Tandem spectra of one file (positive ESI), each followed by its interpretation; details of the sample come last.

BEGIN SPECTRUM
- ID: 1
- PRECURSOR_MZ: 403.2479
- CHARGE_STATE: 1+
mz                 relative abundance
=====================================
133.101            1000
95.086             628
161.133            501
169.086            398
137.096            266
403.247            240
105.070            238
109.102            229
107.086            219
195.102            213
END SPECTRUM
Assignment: Composition C24H35O5+; not identified further. RT = 629 s.
Annotated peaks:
- 95.086 = C7H11+
- 105.070 = C8H9+
- 107.086 = C8H11+
- 109.102 = C8H13+
- 137.096 = C9H13O+
- 161.133 = C12H17+
- 169.086 = C9H13O3+
- 195.102 = C11H15O3+
- 403.247 = C24H35O5+ precursor

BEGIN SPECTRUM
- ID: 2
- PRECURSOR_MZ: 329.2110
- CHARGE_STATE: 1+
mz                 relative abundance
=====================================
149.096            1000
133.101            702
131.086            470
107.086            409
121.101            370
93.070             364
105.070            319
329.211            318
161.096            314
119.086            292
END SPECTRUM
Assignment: Composition C21H29O3+; not identified further. RT = 631 s.
Annotated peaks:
- 93.070 = C7H9+
- 105.070 = C8H9+
- 107.086 = C8H11+
- 119.086 = C9H11+
- 131.086 = C10H11+
- 149.096 = C10H13O+
- 161.096 = C11H13O+
- 329.211 = C21H29O3+ precursor

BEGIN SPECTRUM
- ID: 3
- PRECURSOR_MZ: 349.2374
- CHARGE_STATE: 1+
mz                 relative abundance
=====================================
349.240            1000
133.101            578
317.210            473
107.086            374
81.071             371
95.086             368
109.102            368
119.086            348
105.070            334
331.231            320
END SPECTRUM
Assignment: Composition C21H33O4+; not identified further. RT = 632 s.
Annotated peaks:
- 81.071 = C6H9+
- 95.086 = C7H11+
- 105.070 = C8H9+
- 107.086 = C8H11+
- 109.102 = C8H13+
- 119.086 = C9H11+
- 349.240 = C21H33O4+ precursor

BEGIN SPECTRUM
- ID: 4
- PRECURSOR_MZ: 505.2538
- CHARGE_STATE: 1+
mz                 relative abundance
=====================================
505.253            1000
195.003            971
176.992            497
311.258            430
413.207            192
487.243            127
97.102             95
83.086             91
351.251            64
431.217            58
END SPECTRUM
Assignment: Lipid LPG 16:1 (C22H43O9P, [M+Na]+); chains and positions are not fixed. RT = 635 s.
Annotated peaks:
- 83.086 = C6H11+
- 97.102 = C7H13+
- 176.992 = C3H7NaO5P+
- 195.003 = C3H9NaO6P+
- 351.251 = C19H36NaO4+
- 505.253 = C22H43NaO9P+ precursor

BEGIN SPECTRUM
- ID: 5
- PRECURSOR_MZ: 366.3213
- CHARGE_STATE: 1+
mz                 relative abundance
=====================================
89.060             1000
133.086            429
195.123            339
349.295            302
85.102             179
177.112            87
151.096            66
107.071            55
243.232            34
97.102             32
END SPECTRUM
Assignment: C19H44NO5+; most likely C19H40O5 as [M+NH4]+. No structure assigned. Class: Organooxygen compounds. RT = 637 s.
Annotated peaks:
- 85.102 = C6H13+
- 107.071 = C4H11O3+
- 151.096 = C6H15O4+
- 195.123 = C8H19O5+
Chance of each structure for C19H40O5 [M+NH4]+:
- 0.49 2-[2-[2-(2-undecoxyethoxy)ethoxy]ethoxy]ethanol, CCCCCCCCCCCOCCOCCOCCOCCO
- 0.51 not listed

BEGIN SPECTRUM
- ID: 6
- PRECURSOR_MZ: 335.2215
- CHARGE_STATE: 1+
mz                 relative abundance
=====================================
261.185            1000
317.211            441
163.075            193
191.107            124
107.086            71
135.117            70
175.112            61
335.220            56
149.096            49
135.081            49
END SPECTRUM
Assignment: C20H31O4+; most likely C20H30O4 as [M+H]+. No structure assigned. RT = 638 s.
Annotated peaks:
- 107.086 = C8H11+
- 135.081 = C9H11O+
- 135.117 = C10H15+
- 149.096 = C10H13O+
- 163.075 = C10H11O2+
- 175.112 = C12H15O+
- 191.107 = C12H15O2+
- 261.185 = C17H25O2+ (C3H6O2 lost)
- 335.220 = C20H31O4+ precursor

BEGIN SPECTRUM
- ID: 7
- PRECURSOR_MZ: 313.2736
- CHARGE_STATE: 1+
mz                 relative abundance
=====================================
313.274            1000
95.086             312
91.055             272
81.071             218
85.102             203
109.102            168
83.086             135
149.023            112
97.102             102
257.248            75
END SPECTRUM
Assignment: Composition C19H37O3+; not identified further. RT = 639 s.
Annotated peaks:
- 81.071 = C6H9+
- 83.086 = C6H11+
- 85.102 = C6H13+
- 91.055 = C7H7+
- 95.086 = C7H11+
- 97.102 = C7H13+
- 109.102 = C8H13+
- 257.248 = C16H33O2+ (C3H4O lost)
- 313.274 = C19H37O3+ precursor

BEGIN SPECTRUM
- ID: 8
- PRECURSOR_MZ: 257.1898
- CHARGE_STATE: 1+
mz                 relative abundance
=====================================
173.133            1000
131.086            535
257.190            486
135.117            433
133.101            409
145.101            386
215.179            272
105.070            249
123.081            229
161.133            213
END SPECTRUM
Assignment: Composition C18H25O+; not identified further. RT = 640 s.
Annotated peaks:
- 105.070 = C8H9+
- 123.081 = C8H11O+
- 131.086 = C10H11+
- 135.117 = C10H15+
- 161.133 = C12H17+ (C6H8O lost)
- 173.133 = C13H17+ (C5H8O lost)
- 215.179 = C16H23+ (C2H2O lost)
- 257.190 = C18H25O+ precursor

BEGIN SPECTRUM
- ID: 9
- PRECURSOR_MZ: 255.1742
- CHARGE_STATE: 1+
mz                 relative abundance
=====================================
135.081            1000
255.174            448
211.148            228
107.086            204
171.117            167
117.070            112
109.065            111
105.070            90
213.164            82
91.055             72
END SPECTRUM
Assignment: Composition C18H23O+; not identified further. RT = 640 s.
Annotated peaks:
- 91.055 = C7H7+
- 105.070 = C8H9+
- 107.086 = C8H11+
- 109.065 = C7H9O+
- 117.070 = C9H9+
- 135.081 = C9H11O+
- 171.117 = C13H15+ (C5H8O lost)
- 211.148 = C16H19+ (C2H4O lost)
- 213.164 = C16H21+ (C2H2O lost)
- 255.174 = C18H23O+ precursor

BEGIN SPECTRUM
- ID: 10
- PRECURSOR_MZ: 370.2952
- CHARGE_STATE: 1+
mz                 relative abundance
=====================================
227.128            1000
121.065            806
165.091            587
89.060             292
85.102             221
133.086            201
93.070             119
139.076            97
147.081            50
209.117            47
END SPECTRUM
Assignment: C21H40NO4+; most likely C21H36O4 as [M+NH4]+. No structure assigned. Class: Phenol ethers. RT = 642 s.
Annotated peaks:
- 85.102 = C6H13+
- 93.070 = C7H9+
- 121.065 = C8H9O+
- 139.076 = C8H11O2+
- 147.081 = C10H11O+
- 165.091 = C10H13O2+
- 227.128 = C12H19O4+
Chance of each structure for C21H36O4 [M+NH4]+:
- 0.29 CCCCCCC(C)(C)c1ccc(OCCOCCOCCO)cc1
- 0.71 not listed

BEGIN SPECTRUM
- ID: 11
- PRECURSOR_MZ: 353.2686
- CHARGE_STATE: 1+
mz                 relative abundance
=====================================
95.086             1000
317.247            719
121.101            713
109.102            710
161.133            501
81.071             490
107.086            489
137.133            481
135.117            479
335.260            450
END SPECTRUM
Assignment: C21H37O4+; most likely C21H36O4 as [M+H]+. No structure assigned. RT = 643 s.
Annotated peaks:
- 81.071 = C6H9+
- 95.086 = C7H11+
- 107.086 = C8H11+
- 109.102 = C8H13+
- 135.117 = C10H15+
- 137.133 = C10H17+
- 161.133 = C12H17+
- 335.260 = C21H35O3+ (H2O lost)

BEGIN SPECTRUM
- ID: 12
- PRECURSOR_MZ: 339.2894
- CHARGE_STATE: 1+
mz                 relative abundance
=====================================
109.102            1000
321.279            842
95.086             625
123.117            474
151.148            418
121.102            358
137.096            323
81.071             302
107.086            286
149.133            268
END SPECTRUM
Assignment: Composition C21H39O3+; not identified further. RT = 645 s.
Annotated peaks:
- 81.071 = C6H9+
- 95.086 = C7H11+
- 107.086 = C8H11+
- 109.102 = C8H13+
- 123.117 = C9H15+
- 137.096 = C9H13O+
- 149.133 = C11H17+
- 151.148 = C11H19+

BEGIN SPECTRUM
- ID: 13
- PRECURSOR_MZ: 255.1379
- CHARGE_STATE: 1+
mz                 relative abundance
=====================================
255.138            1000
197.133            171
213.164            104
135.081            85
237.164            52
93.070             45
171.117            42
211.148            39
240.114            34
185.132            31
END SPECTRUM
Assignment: Composition C17H19O2+; not identified further. RT = 645 s.
Annotated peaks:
- 93.070 = C7H9+
- 135.081 = C9H11O+
- 171.117 = C13H15+ (C4H4O2 lost)
- 185.132 = C14H17+ (C3H2O2 lost)
- 197.133 = C15H17+ (C2H2O2 lost)
- 211.148 = C16H19+ (CO2 lost)
- 255.138 = C17H19O2+ precursor

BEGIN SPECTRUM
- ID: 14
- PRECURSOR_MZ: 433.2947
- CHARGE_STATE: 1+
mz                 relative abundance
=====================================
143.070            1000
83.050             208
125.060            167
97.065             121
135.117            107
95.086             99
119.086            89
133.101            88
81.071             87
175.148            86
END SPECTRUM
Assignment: Composition C26H41O5+; not identified further. RT = 646 s.
Annotated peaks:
- 81.071 = C6H9+
- 83.050 = C5H7O+
- 95.086 = C7H11+
- 97.065 = C6H9O+
- 119.086 = C9H11+
- 125.060 = C7H9O2+
- 135.117 = C10H15+
- 143.070 = C7H11O3+
- 175.148 = C13H19+

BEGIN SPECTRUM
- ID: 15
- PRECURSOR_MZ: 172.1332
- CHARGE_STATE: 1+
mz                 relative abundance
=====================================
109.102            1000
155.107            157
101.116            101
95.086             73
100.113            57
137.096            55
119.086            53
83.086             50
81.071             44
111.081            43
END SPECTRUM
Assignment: C9H18NO2+; most likely C9H14O2 as [M+NH4]+. No structure assigned. RT = 646 s.
Annotated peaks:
- 81.071 = C6H9+ (C3H9NO2 lost)
- 83.086 = C6H11+ (C3H7NO2 lost)
- 95.086 = C7H11+ (C2H7NO2 lost)
- 109.102 = C8H13+ (CH5NO2 lost)
- 111.081 = C7H11O+ (C2H7NO lost)
- 119.086 = C9H11+ (2 H2O + NH3 lost)
- 137.096 = C9H13O+ (H2O + NH3 lost)
- 155.107 = C9H15O2+ (NH3 lost)

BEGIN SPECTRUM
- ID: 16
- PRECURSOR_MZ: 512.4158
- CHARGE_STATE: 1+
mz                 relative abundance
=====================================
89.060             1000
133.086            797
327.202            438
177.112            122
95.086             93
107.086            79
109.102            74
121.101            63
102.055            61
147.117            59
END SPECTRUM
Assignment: C26H58NO8+; most likely C26H54O8 as [M+NH4]+. No structure assigned. Class: Organooxygen compounds. RT = 647 s.
Annotated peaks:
- 89.060 = C4H9O2+
- 95.086 = C7H11+
- 107.086 = C8H11+
- 109.102 = C8H13+
- 147.117 = C11H15+
- 177.112 = C8H17O4+
- 327.202 = C14H31O8+
Chance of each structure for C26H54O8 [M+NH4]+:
- 0.30 Dodecylheptaglycol, CCCCCCCCCCCCOCCOCCOCCOCCOCCOCCOCCO
- 0.05 CCCCCCCCCCC(C)OCCOCCOCCOCCOCCOCCOCCO (in silico)
- 0.65 not listed

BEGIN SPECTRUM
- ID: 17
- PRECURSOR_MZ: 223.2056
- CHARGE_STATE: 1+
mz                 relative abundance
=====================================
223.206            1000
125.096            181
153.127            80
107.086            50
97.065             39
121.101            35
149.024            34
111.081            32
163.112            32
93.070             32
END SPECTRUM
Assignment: C15H27O+; most likely C15H26O as [M+H]+. No structure assigned. RT = 650 s.
Annotated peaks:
- 93.070 = C7H9+
- 97.065 = C6H9O+
- 107.086 = C8H11+
- 111.081 = C7H11O+
- 125.096 = C8H13O+ (C7H14 lost)
- 153.127 = C10H17O+ (C5H10 lost)
- 223.206 = C15H27O+ precursor
Chance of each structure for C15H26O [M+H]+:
- 0.43 3-heptyl-5,5-dimethylcyclohex-2-en-1-one, CCCCCCCC1=CC(=O)CC(C)(C)C1
- 0.57 not listed

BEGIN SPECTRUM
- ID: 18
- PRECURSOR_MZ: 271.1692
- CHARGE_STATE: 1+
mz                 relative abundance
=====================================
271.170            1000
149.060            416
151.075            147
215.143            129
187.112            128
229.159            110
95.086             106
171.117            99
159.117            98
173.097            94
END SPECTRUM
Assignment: Composition C18H23O2+; not identified further. Possibly formed in the source. RT = 651 s.
Annotated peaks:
- 95.086 = C7H11+
- 149.060 = C9H9O2+
- 151.075 = C9H11O2+
- 159.117 = C12H15+
- 171.117 = C13H15+
- 173.097 = C12H13O+ (C6H10O lost)
- 187.112 = C13H15O+ (C5H8O lost)
- 215.143 = C15H19O+ (C3H4O lost)
- 229.159 = C16H21O+ (C2H2O lost)
- 271.170 = C18H23O2+ precursor

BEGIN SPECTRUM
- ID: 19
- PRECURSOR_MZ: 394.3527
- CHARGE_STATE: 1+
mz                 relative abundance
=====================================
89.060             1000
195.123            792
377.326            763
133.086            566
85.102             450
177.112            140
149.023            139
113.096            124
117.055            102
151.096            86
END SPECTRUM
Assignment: C21H48NO5+; most likely C21H44O5 as [M+NH4]+. No structure assigned. Class: Organooxygen compounds. RT = 652 s.
Annotated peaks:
- 85.102 = C6H13+
- 113.096 = C7H13O+
- 117.055 = C5H9O3+
- 151.096 = C6H15O4+
- 195.123 = C8H19O5+
Chance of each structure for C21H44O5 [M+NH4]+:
- 0.39 2-[2-[2-(2-tridecoxyethoxy)ethoxy]ethoxy]ethanol, CCCCCCCCCCCCCOCCOCCOCCOCCO
- 0.11 2-[2-[2-[2-(11-methyldodecoxy)ethoxy]ethoxy]ethoxy]ethanol, CC(C)CCCCCCCCCCOCCOCCOCCOCCO
- 0.03 CCCCCCCCCC(C)CCOCCOCCOCCOCCO (in silico)
- 0.47 not listed

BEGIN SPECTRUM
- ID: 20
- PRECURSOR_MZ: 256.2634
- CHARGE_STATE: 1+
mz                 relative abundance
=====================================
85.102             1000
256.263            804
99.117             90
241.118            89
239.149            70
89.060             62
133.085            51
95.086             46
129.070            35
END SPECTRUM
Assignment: Composition C16H34NO+; not identified further. RT = 653 s.
Annotated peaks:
- 85.102 = C6H13+
- 95.086 = C7H11+
- 99.117 = C7H15+
- 256.263 = C16H34NO+ precursor

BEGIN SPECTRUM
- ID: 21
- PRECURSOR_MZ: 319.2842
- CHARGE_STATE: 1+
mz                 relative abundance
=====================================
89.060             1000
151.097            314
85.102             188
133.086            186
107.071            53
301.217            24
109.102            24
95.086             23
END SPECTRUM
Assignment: Tentative: Triethylene Glycol Monododecyl Ether (C18H38O4, [M+H]+), CCCCCCCCCCCCOCCOCCOCCO, or a close isomer. The spectrum does not place double bonds or branches. RT = 654 s.
Annotated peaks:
- 85.102 = C6H13+
- 107.071 = C4H11O3+
- 151.097 = C6H15O4+

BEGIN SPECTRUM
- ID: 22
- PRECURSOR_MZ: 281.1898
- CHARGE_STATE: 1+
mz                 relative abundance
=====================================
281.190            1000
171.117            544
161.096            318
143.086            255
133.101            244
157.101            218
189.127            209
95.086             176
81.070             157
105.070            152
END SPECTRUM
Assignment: Composition C20H25O+; not identified further. RT = 655 s.
Annotated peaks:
- 81.070 = C6H9+
- 95.086 = C7H11+
- 105.070 = C8H9+
- 143.086 = C11H11+
- 157.101 = C12H13+
- 161.096 = C11H13O+
- 171.117 = C13H15+
- 281.190 = C20H25O+ precursor

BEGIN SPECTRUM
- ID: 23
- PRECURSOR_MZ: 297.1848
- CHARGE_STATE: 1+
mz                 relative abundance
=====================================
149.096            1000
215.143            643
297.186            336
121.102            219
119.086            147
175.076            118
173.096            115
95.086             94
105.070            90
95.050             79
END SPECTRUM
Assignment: Composition C20H25O2+; not identified further. RT = 656 s.
Annotated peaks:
- 95.050 = C6H7O+
- 95.086 = C7H11+
- 105.070 = C8H9+
- 119.086 = C9H11+
- 149.096 = C10H13O+
- 173.096 = C12H13O+
- 175.076 = C11H11O2+
- 215.143 = C15H19O+ (C5H6O lost)
- 297.186 = C20H25O2+ precursor

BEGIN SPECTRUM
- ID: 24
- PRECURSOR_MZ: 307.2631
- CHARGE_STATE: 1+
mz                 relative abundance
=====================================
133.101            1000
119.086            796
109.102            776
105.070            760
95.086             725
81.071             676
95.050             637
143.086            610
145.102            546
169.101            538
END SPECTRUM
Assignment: Composition C20H35O2+; not identified further. RT = 657 s.
Annotated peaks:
- 81.071 = C6H9+
- 95.050 = C6H7O+
- 95.086 = C7H11+
- 105.070 = C8H9+
- 109.102 = C8H13+
- 119.086 = C9H11+
- 143.086 = C11H11+

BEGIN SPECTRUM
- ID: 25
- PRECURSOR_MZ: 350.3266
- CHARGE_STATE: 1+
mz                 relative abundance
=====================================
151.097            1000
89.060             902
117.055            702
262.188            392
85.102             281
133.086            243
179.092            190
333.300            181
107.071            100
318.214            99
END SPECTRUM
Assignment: C19H44NO4+; most likely C19H40O4 as [M+NH4]+. No structure assigned. Class: Organooxygen compounds. RT = 658 s.
Annotated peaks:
- 85.102 = C6H13+
- 107.071 = C4H11O3+
- 117.055 = C5H9O3+
- 151.097 = C6H15O4+
- 333.300 = C19H41O4+ (NH3 lost)
Chance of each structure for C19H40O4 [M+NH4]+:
- 0.48 2-[2-(2-tridecoxyethoxy)ethoxy]ethanol, CCCCCCCCCCCCCOCCOCCOCCO
- 0.52 not listed

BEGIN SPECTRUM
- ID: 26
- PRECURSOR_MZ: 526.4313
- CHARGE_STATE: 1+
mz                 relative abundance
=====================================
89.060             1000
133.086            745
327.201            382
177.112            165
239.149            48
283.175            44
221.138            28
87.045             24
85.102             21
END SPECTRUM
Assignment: C27H60NO8+; most likely C27H56O8 as [M+NH4]+. No structure assigned. Class: Organooxygen compounds. RT = 659 s.
Annotated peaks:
- 239.149 = C10H23O6+
Chance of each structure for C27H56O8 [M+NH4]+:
- 0.19 CCCCCCCCCCCCCOCCOCCOCCOCCOCCOCCOCCO
- 0.10 CCCCCCCCCCCC(C)OCCOCCOCCOCCOCCOCCOCCO (in silico)
- 0.71 not listed

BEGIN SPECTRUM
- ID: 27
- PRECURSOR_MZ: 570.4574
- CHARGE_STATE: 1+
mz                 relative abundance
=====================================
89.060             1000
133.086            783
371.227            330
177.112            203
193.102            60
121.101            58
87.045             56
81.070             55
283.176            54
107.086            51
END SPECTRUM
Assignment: C29H64NO9+; most likely C29H60O9 as [M+NH4]+. No structure assigned. Class: Organooxygen compounds. RT = 660 s.
Annotated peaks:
- 81.070 = C6H9+
- 87.045 = C4H7O2+
- 89.060 = C4H9O2+
- 107.086 = C8H11+
- 177.112 = C8H17O4+
- 193.102 = C15H13+
- 283.176 = C12H27O7+
Chance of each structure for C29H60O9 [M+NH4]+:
- 0.26 CCCCCCCCCCCC(C)OCCOCCOCCOCCOCCOCCOCCOCCO
- 0.14 CCCCCCCCCCCCCOCCOCCOCCOCCOCCOCCOCCOCCO
- 0.04 CCCCCCCCCCC(CC)OCCOCCOCCOCCOCCOCCOCCOCCO (in silico)
- 0.03 CCCCCCC(CCCCCC)OCCOCCOCCOCCOCCOCCOCCOCCO (in silico)
- 0.53 not listed

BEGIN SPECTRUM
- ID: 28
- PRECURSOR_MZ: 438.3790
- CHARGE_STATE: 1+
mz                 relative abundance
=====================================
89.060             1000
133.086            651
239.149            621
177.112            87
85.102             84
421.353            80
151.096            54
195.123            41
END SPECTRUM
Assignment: C23H52NO6+; most likely C23H48O6 as [M+NH4]+. No structure assigned. Class: Organooxygen compounds. RT = 661 s.
Annotated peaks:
- 85.102 = C6H13+
- 151.096 = C6H15O4+
- 195.123 = C8H19O5+
- 239.149 = C10H23O6+
- 421.353 = C23H49O6+ (NH3 lost)
Chance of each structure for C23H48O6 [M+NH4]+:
- 0.22 2-[2-[2-[2-(2-tridecoxyethoxy)ethoxy]ethoxy]ethoxy]ethanol, CCCCCCCCCCCCCOCCOCCOCCOCCOCCO
- 0.05 CCCCCCCCCCCC(C)OCCOCCOCCOCCOCCO (in silico)
- 0.73 not listed

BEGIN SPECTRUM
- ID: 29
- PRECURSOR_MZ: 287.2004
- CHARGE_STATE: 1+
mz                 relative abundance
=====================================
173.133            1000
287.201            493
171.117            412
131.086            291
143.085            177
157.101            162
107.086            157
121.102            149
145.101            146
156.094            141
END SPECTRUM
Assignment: Composition C19H27O2+; not identified further. Possibly formed in the source. RT = 662 s.
Annotated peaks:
- 107.086 = C8H11+
- 131.086 = C10H11+
- 143.085 = C11H11+
- 156.094 = C12H12+•
- 157.101 = C12H13+
- 171.117 = C13H15+
- 173.133 = C13H17+
- 287.201 = C19H27O2+ precursor

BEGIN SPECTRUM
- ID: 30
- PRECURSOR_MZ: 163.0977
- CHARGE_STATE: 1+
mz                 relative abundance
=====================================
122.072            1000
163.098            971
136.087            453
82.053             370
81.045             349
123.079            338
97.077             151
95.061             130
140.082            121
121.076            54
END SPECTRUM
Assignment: Composition C8H11N4+; not identified further. RT = 663 s.
Annotated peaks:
- 81.045 = C4H5N2+ (C4H6N2 lost)
- 95.061 = C5H7N2+ (C3H4N2 lost)
- 97.077 = C5H9N2+ (C3H2N2 lost)
- 121.076 = C7H9N2+ (CH2N2 lost)
- 122.072 = C6H8N3+ (C2H3N lost)
- 123.079 = C6H9N3+•
- 136.087 = C7H10N3+ (HCN lost)
- 163.098 = C8H11N4+ precursor

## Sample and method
Source given for the study: environmental samples
Mass spectrometer: Q Exactive
Study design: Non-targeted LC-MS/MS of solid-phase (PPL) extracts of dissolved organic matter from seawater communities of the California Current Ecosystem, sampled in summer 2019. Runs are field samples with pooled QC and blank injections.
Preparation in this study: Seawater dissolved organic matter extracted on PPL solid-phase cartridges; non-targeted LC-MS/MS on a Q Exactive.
Extract: PPL solid-phase extraction
Setting: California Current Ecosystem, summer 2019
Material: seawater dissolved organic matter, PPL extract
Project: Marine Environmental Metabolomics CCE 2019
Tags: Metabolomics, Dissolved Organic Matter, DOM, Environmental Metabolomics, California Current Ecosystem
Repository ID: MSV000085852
